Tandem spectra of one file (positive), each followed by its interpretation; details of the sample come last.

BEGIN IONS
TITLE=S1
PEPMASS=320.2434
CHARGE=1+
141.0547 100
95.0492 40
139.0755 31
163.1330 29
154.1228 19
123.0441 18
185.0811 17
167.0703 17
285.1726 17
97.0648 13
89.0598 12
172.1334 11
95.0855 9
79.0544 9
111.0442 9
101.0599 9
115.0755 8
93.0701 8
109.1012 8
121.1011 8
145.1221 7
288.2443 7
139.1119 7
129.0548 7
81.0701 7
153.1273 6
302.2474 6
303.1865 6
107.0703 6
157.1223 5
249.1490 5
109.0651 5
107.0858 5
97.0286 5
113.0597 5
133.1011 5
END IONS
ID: Ion formula C16H34NO5+; adduct and structure open. Another ion of the same compound would help confirm this. (p = 0.93). RT = 473 s.
Peak formulas, by exact mass: 79.0544: C6H7+ | 81.0701: C6H9+ | 89.0598: C4H9O2+ | 93.0701: C7H9+ | 95.0492: C6H7O+ | 95.0855: C7H11+ | 97.0286: C5H5O2+ | 97.0648: C6H9O+ | 101.0599: C5H9O2+ | 107.0703: C4H11O3+ | 107.0858: C8H11+ | 109.0651: C7H9O+ | 109.1012: C8H13+ | 111.0442: C6H7O2+ | 113.0597: C6H9O2+ | 115.0755: C6H11O2+ | 121.1011: C9H13+ | 123.0441: C7H7O2+ | 129.0548: C6H9O3+ | 133.1011: C10H13+ | 139.0755: C8H11O2+ | 139.1119: C9H15O+ | 141.0547: C7H9O3+ | 145.1221: C8H17O2+ | 153.1273: C10H17O+ | 154.1228: C9H16NO+ | 157.1223: C9H17O2+ | 163.1330: C8H19O3+ | 167.0703: C9H11O3+ | 172.1334: C9H18NO2+

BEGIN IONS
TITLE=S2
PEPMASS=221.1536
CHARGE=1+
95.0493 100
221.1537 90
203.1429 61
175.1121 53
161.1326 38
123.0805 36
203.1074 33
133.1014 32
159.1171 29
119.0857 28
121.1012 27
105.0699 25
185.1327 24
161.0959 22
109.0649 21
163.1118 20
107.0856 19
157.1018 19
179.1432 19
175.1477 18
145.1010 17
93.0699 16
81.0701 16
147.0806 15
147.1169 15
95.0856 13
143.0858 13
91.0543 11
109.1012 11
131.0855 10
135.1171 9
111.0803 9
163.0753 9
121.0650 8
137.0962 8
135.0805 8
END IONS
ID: Ion formula C14H21O2+; adduct and structure open. (p = 1.00). RT = 475 s.
Peak formulas, by exact mass: 81.0701: C6H9+ | 91.0543: C7H7+ | 93.0699: C7H9+ | 95.0493: C6H7O+ | 95.0856: C7H11+ | 105.0699: C8H9+ | 107.0856: C8H11+ | 109.0649: C7H9O+ | 109.1012: C8H13+ | 111.0803: C7H11O+ | 119.0857: C9H11+ | 121.0650: C8H9O+ | 121.1012: C9H13+ | 123.0805: C8H11O+ | 131.0855: C10H11+ | 133.1014: C10H13+ | 135.0805: C9H11O+ | 135.1171: C10H15+ | 137.0962: C9H13O+ | 143.0858: C11H11+ | 145.1010: C11H13+ | 147.0806: C10H11O+ | 147.1169: C11H15+ | 157.1018: C12H13+ | 159.1171: C12H15+ | 161.0959: C11H13O+ | 161.1326: C12H17+ | 163.0753: C10H11O2+ | 163.1118: C11H15O+ | 175.1121: C12H15O+ | 175.1477: C13H19+ | 179.1432: C12H19O+ | 185.1327: C14H17+ | 203.1429: C14H19O+ | 221.1537: precursor

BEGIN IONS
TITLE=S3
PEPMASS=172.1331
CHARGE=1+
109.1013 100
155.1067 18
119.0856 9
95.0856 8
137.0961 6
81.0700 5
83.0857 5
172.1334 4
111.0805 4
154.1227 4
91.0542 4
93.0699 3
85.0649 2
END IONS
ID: Ion formula C9H18NO2+; adduct and structure open. (p = 1.00). RT = 487 s.
Peak formulas, by exact mass: 81.0700: C6H9+ | 83.0857: C6H11+ | 95.0856: C7H11+ | 109.1013: C8H13+ | 111.0805: C7H11O+ | 119.0856: C9H11+ | 137.0961: C9H13O+ | 155.1067: C9H15O2+ | 172.1334: precursor

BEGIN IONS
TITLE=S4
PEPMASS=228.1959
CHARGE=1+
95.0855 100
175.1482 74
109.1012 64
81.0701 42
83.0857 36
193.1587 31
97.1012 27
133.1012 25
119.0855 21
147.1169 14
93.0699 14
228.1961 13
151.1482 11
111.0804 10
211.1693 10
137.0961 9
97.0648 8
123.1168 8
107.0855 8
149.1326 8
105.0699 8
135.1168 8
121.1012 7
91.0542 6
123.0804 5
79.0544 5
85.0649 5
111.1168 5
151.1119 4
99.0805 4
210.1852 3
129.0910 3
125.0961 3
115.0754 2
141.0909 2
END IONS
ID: Ion formula C13H26NO2+; adduct and structure open. Class: Fatty Acyls. (p = 1.00). RT = 490 s.
Peak formulas, by exact mass: 79.0544: C6H7+ | 81.0701: C6H9+ | 83.0857: C6H11+ | 85.0649: C5H9O+ | 91.0542: C7H7+ | 93.0699: C7H9+ | 95.0855: C7H11+ | 97.0648: C6H9O+ | 97.1012: C7H13+ | 105.0699: C8H9+ | 107.0855: C8H11+ | 109.1012: C8H13+ | 111.0804: C7H11O+ | 111.1168: C8H15+ | 119.0855: C9H11+ | 121.1012: C9H13+ | 123.0804: C8H11O+ | 123.1168: C9H15+ | 133.1012: C10H13+ | 135.1168: C10H15+ | 147.1169: C11H15+ | 149.1326: C11H17+ | 151.1119: C10H15O+ | 151.1482: C11H19+ | 175.1482: C13H19+ | 193.1587: C13H21O+ | 211.1693: C13H23O2+ | 228.1961: precursor

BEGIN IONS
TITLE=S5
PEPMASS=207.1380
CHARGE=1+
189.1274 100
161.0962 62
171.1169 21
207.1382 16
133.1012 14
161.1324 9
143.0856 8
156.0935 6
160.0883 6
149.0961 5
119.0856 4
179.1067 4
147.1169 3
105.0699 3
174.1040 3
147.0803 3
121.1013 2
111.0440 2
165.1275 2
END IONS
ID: Ion C13H19O2+, likely [M+H]+ of C13H18O2; structure open. (p = 0.87). RT = 491 s.
Peak formulas, by exact mass: 119.0856: C9H11+ | 133.1012: C10H13+ | 143.0856: C11H11+ | 149.0961: C10H13O+ | 161.0962: C11H13O+ | 161.1324: C12H17+ | 171.1169: C13H15+ | 189.1274: C13H17O+ | 207.1382: precursor

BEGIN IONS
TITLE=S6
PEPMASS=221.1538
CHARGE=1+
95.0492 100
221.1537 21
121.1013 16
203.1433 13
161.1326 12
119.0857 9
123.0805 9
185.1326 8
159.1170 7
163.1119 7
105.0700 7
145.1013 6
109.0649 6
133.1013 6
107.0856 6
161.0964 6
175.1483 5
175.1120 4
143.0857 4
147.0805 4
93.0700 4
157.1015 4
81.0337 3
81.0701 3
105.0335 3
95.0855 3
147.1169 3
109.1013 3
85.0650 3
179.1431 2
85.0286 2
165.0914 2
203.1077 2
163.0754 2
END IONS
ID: Ion formula C14H21O2+; adduct and structure open. (p = 1.00). RT = 469 s.
Peak formulas, by exact mass: 95.0492: C6H7O+ | 105.0700: C8H9+ | 107.0856: C8H11+ | 109.0649: C7H9O+ | 119.0857: C9H11+ | 121.1013: C9H13+ | 123.0805: C8H11O+ | 133.1013: C10H13+ | 145.1013: C11H13+ | 159.1170: C12H15+ | 161.0964: C11H13O+ | 161.1326: C12H17+ | 163.1119: C11H15O+ | 175.1120: C12H15O+ | 175.1483: C13H19+ | 185.1326: C14H17+ | 203.1433: C14H19O+ | 221.1537: precursor

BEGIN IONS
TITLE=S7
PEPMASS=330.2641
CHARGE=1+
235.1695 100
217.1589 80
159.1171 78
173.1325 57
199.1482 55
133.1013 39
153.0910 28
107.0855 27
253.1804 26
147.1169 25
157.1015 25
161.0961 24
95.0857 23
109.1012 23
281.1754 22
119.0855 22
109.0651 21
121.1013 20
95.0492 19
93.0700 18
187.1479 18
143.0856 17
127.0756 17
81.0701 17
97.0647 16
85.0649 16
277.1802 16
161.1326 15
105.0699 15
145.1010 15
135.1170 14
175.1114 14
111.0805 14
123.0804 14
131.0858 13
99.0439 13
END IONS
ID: Ion formula C18H36NO4+; adduct and structure open. (p = 0.94). RT = 468 s.
Peak formulas, by exact mass: 81.0701: C6H9+ | 85.0649: C5H9O+ | 93.0700: C7H9+ | 95.0492: C6H7O+ | 95.0857: C7H11+ | 97.0647: C6H9O+ | 99.0439: C5H7O2+ | 105.0699: C8H9+ | 107.0855: C8H11+ | 109.0651: C7H9O+ | 109.1012: C8H13+ | 111.0805: C7H11O+ | 119.0855: C9H11+ | 121.1013: C9H13+ | 123.0804: C8H11O+ | 127.0756: C7H11O2+ | 131.0858: C10H11+ | 133.1013: C10H13+ | 135.1170: C10H15+ | 143.0856: C11H11+ | 145.1010: C11H13+ | 147.1169: C11H15+ | 153.0910: C9H13O2+ | 157.1015: C12H13+ | 159.1171: C12H15+ | 161.0961: C11H13O+ | 161.1326: C12H17+ | 173.1325: C13H17+ | 175.1114: C12H15O+ | 199.1482: C15H19+ | 217.1589: C15H21O+ | 235.1695: C15H23O2+ | 253.1804: C15H25O3+

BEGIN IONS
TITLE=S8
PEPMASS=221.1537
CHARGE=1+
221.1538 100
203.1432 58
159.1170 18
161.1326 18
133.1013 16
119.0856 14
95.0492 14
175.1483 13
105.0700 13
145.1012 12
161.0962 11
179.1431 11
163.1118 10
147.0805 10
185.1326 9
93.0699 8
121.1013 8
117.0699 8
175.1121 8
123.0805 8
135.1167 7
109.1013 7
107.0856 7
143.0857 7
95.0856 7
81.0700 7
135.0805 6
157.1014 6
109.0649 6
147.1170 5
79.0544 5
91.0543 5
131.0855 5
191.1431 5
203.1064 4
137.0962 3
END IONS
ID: Ion formula C14H21O2+; adduct and structure open. (p = 0.99). RT = 480 s.
Peak formulas, by exact mass: 79.0544: C6H7+ | 81.0700: C6H9+ | 91.0543: C7H7+ | 93.0699: C7H9+ | 95.0492: C6H7O+ | 95.0856: C7H11+ | 105.0700: C8H9+ | 107.0856: C8H11+ | 109.0649: C7H9O+ | 109.1013: C8H13+ | 117.0699: C9H9+ | 119.0856: C9H11+ | 121.1013: C9H13+ | 123.0805: C8H11O+ | 131.0855: C10H11+ | 133.1013: C10H13+ | 135.0805: C9H11O+ | 135.1167: C10H15+ | 137.0962: C9H13O+ | 143.0857: C11H11+ | 145.1012: C11H13+ | 147.0805: C10H11O+ | 147.1170: C11H15+ | 157.1014: C12H13+ | 159.1170: C12H15+ | 161.0962: C11H13O+ | 161.1326: C12H17+ | 163.1118: C11H15O+ | 175.1121: C12H15O+ | 175.1483: C13H19+ | 179.1431: C12H19O+ | 185.1326: C14H17+ | 191.1431: C13H19O+ | 203.1432: C14H19O+ | 221.1538: precursor

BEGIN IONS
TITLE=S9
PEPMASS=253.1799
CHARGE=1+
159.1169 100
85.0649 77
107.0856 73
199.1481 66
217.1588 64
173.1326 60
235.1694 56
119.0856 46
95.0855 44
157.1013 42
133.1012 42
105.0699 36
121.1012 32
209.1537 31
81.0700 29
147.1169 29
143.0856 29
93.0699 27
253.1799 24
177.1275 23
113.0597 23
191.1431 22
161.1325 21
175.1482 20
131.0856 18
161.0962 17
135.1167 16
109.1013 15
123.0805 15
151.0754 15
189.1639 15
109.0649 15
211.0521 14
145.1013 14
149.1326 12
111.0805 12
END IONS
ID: Ion formula C15H25O3+; adduct and structure open. (p = 1.00). RT = 490 s.
Peak formulas, by exact mass: 81.0700: C6H9+ | 85.0649: C5H9O+ | 93.0699: C7H9+ | 95.0855: C7H11+ | 105.0699: C8H9+ | 107.0856: C8H11+ | 109.0649: C7H9O+ | 109.1013: C8H13+ | 111.0805: C7H11O+ | 113.0597: C6H9O2+ | 119.0856: C9H11+ | 121.1012: C9H13+ | 123.0805: C8H11O+ | 131.0856: C10H11+ | 133.1012: C10H13+ | 135.1167: C10H15+ | 147.1169: C11H15+ | 149.1326: C11H17+ | 151.0754: C9H11O2+ | 157.1013: C12H13+ | 159.1169: C12H15+ | 161.1325: C12H17+ | 173.1326: C13H17+ | 175.1482: C13H19+ | 177.1275: C12H17O+ | 189.1639: C14H21+ | 191.1431: C13H19O+ | 199.1481: C15H19+ | 209.1537: C13H21O2+ | 217.1588: C15H21O+ | 235.1694: C15H23O2+ | 253.1799: precursor

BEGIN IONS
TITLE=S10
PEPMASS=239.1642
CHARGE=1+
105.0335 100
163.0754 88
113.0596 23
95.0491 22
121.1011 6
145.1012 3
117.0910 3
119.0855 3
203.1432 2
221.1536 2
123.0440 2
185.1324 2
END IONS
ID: Ion formula C14H23O3+; adduct and structure open. (p = 0.96). RT = 466 s.
Peak formulas, by exact mass: 95.0491: C6H7O+ | 105.0335: C7H5O+ | 113.0596: C6H9O2+ | 121.1011: C9H13+

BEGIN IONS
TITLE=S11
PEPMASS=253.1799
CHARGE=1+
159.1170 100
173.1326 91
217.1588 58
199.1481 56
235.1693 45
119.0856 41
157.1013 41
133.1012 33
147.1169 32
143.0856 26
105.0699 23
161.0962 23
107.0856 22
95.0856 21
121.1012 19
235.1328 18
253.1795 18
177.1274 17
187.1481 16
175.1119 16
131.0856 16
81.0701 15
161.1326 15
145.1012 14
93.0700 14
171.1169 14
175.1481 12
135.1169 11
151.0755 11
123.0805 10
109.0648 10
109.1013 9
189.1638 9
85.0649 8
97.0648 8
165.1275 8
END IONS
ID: Ion formula C15H25O3+; adduct and structure open. (p = 1.00). RT = 467 s.
Peak formulas, by exact mass: 81.0701: C6H9+ | 85.0649: C5H9O+ | 93.0700: C7H9+ | 95.0856: C7H11+ | 97.0648: C6H9O+ | 105.0699: C8H9+ | 107.0856: C8H11+ | 109.0648: C7H9O+ | 109.1013: C8H13+ | 119.0856: C9H11+ | 121.1012: C9H13+ | 123.0805: C8H11O+ | 131.0856: C10H11+ | 133.1012: C10H13+ | 135.1169: C10H15+ | 147.1169: C11H15+ | 151.0755: C9H11O2+ | 157.1013: C12H13+ | 159.1170: C12H15+ | 161.1326: C12H17+ | 165.1275: C11H17O+ | 171.1169: C13H15+ | 173.1326: C13H17+ | 175.1119: C12H15O+ | 175.1481: C13H19+ | 177.1274: C12H17O+ | 187.1481: C14H19+ | 189.1638: C14H21+ | 199.1481: C15H19+ | 217.1588: C15H21O+ | 235.1693: C15H23O2+ | 253.1795: precursor

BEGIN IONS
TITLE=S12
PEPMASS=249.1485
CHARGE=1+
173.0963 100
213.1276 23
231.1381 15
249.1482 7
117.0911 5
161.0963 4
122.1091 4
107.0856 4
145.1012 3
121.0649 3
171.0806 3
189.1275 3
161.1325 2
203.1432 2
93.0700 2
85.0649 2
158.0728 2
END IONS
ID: Ion formula C15H21O3+; adduct and structure open. (p = 1.00). RT = 481 s.
Peak formulas, by exact mass: 117.0911: C6H13O2+ | 173.0963: C12H13O+ | 213.1276: C15H17O+ | 231.1381: C15H19O2+ | 249.1482: precursor

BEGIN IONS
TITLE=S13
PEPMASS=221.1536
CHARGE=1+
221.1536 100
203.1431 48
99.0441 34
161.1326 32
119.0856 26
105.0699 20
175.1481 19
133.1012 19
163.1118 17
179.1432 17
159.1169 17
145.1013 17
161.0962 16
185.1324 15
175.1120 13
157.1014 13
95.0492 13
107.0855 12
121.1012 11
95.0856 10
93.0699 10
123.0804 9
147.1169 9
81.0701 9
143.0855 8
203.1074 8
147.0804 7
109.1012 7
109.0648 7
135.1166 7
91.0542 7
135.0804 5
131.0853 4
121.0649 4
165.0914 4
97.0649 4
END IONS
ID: Ion formula C14H21O2+; adduct and structure open. (p = 0.99). RT = 488 s.
Peak formulas, by exact mass: 81.0701: C6H9+ | 91.0542: C7H7+ | 93.0699: C7H9+ | 95.0492: C6H7O+ | 95.0856: C7H11+ | 97.0649: C6H9O+ | 99.0441: C5H7O2+ | 105.0699: C8H9+ | 107.0855: C8H11+ | 109.0648: C7H9O+ | 109.1012: C8H13+ | 119.0856: C9H11+ | 121.0649: C8H9O+ | 121.1012: C9H13+ | 123.0804: C8H11O+ | 131.0853: C10H11+ | 133.1012: C10H13+ | 135.0804: C9H11O+ | 135.1166: C10H15+ | 143.0855: C11H11+ | 145.1013: C11H13+ | 147.0804: C10H11O+ | 147.1169: C11H15+ | 157.1014: C12H13+ | 159.1169: C12H15+ | 161.0962: C11H13O+ | 161.1326: C12H17+ | 163.1118: C11H15O+ | 165.0914: C10H13O2+ | 175.1120: C12H15O+ | 175.1481: C13H19+ | 179.1432: C12H19O+ | 185.1324: C14H17+ | 203.1431: C14H19O+ | 221.1536: precursor

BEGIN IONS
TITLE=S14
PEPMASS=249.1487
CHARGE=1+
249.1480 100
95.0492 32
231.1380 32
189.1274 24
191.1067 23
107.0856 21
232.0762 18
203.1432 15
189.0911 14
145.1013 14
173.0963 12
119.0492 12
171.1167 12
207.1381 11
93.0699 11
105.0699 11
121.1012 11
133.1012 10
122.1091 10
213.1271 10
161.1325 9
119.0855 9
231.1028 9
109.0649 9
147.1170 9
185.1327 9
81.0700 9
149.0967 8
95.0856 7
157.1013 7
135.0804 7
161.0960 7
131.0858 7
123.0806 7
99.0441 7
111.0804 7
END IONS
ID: Ion formula C15H21O3+; adduct and structure open. (p = 1.00). RT = 468 s.
Peak formulas, by exact mass: 81.0700: C6H9+ | 93.0699: C7H9+ | 95.0492: C6H7O+ | 95.0856: C7H11+ | 99.0441: C5H7O2+ | 105.0699: C8H9+ | 107.0856: C8H11+ | 109.0649: C7H9O+ | 111.0804: C7H11O+ | 119.0492: C8H7O+ | 119.0855: C9H11+ | 121.1012: C9H13+ | 123.0806: C8H11O+ | 131.0858: C10H11+ | 133.1012: C10H13+ | 135.0804: C9H11O+ | 145.1013: C11H13+ | 147.1170: C11H15+ | 149.0967: C10H13O+ | 157.1013: C12H13+ | 161.0960: C11H13O+ | 161.1325: C12H17+ | 171.1167: C13H15+ | 173.0963: C12H13O+ | 185.1327: C14H17+ | 189.0911: C12H13O2+ | 189.1274: C13H17O+ | 191.1067: C12H15O2+ | 203.1432: C14H19O+ | 207.1381: C13H19O2+ | 213.1271: C15H17O+ | 231.1380: C15H19O2+ | 249.1480: precursor

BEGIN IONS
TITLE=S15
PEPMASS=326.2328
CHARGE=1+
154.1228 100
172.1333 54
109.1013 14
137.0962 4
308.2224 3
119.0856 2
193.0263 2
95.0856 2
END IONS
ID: Ion formula C18H32NO4+; adduct and structure open. (p = 1.00). RT = 473 s.
Peak formulas, by exact mass: 109.1013: C8H13+ | 154.1228: C9H16NO+ | 172.1333: C9H18NO2+

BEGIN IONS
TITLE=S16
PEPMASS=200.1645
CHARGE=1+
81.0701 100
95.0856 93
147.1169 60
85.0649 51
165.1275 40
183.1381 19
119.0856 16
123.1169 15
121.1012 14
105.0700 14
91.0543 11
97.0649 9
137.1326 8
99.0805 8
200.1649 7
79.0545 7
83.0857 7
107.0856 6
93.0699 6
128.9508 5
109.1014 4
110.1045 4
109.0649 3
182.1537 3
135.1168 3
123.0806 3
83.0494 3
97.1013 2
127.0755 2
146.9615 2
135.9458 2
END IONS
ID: Ion formula C11H22NO2+; adduct and structure open. (p = 0.96). RT = 470 s.
Peak formulas, by exact mass: 79.0545: C6H7+ | 81.0701: C6H9+ | 83.0857: C6H11+ | 85.0649: C5H9O+ | 91.0543: C7H7+ | 93.0699: C7H9+ | 95.0856: C7H11+ | 97.0649: C6H9O+ | 99.0805: C6H11O+ | 105.0700: C8H9+ | 107.0856: C8H11+ | 109.1014: C8H13+ | 119.0856: C9H11+ | 121.1012: C9H13+ | 123.1169: C9H15+ | 137.1326: C10H17+ | 147.1169: C11H15+ | 165.1275: C11H17O+ | 183.1381: C11H19O2+ | 200.1649: precursor

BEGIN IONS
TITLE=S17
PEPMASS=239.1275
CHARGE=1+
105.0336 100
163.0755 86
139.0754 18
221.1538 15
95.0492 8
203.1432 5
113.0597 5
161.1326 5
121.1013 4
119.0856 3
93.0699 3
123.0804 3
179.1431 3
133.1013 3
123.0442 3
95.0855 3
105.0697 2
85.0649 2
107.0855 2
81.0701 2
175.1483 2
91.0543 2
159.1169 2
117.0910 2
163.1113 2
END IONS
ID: Ion C13H19O4+, likely [M+H]+ of C13H18O4; structure open. (p = 0.96). RT = 479 s.
Peak formulas, by exact mass: 95.0492: C6H7O+ | 105.0336: C7H5O+ | 113.0597: C6H9O2+ | 139.0754: C8H11O2+ | 161.1326: C12H17+ | 163.0755: C10H11O2+

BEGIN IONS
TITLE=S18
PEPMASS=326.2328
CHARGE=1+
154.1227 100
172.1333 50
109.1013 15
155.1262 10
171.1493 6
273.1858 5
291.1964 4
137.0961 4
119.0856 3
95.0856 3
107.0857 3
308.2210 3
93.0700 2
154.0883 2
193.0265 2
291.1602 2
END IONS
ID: Ion C18H32NO4+, likely [M+H]+ of C18H31NO4; structure open. (p = 0.87). RT = 468 s.
Peak formulas, by exact mass: 109.1013: C8H13+ | 154.1227: C9H16NO+ | 172.1333: C9H18NO2+ | 273.1858: C18H25O2+ | 291.1964: C18H27O3+

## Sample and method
Source given for the study: environmental samples
Instrument: Q Exactive
Study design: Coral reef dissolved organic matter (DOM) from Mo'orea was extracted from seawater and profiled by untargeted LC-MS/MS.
Method: Q Exactive LC-MS/MS, PPL extract
Material: seawater DOM (PPL extract)
Setting: coral reef, Mo'orea
Dataset: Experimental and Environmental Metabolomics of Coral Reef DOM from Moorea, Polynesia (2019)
